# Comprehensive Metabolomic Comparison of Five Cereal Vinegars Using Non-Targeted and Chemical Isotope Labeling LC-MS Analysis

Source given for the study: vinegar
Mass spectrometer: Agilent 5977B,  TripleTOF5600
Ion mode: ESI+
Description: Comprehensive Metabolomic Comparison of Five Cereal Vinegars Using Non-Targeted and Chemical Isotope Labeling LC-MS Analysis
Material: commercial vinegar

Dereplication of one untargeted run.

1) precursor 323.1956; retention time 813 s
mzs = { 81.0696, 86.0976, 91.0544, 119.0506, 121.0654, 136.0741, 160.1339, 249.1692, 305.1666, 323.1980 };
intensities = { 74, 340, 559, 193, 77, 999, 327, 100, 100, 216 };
assignment = ["C6H9+", "C5H12N+", "C7H7+", "", "C8H9O+", "", "C8H18NO2+", "", "", "C17H27N2O4+ (precursor)"]
Which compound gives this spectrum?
C17H27N2O4+; most likely C17H26N2O4 as [M+H]+. No structure assigned. Confidence 0.92.
Chance of each structure for C17H26N2O4 [M+H]+: 16% CCOC(=O)C(CC(C)C)NC(=O)C(N)Cc1ccc(O)cc1; 84% something else

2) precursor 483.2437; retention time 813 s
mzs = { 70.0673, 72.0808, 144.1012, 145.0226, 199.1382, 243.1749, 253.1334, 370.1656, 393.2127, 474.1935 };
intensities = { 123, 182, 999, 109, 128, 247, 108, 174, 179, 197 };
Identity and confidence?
Unassigned.

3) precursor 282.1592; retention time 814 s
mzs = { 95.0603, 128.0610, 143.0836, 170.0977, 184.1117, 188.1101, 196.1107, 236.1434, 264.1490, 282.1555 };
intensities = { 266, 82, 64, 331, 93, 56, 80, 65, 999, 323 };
assignment = ["C5H7N2+", "", "", "C12H12N+", "C13H14N+ (loss of C4H6N2O)", "", "C14H14N+ (loss of C3H6N2O)", "", "C17H18N3+ (loss of H2O)", ""]
Which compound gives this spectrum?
C17H20N3O+; most likely C17H19N3O as [M+H]+. No structure assigned. Confidence 0.95.

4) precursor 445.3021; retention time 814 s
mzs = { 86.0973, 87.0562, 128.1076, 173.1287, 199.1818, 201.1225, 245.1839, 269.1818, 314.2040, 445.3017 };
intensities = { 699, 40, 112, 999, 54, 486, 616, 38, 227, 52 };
assignment = ["C5H12N+", "C3H7N2O+", "C7H14NO+", "C8H17N2O2+", "C11H23N2O+", "C9H17N2O3+", "", "", "", "C21H41N4O6+ (precursor)"]
Identity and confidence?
C21H41N4O6+; most likely C21H40N4O6 as [M+H]+. No structure assigned. Confidence 0.98.

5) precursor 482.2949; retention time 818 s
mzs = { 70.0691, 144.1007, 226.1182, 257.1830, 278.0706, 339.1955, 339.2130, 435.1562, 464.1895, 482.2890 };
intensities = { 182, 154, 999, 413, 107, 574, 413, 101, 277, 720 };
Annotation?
No annotation.
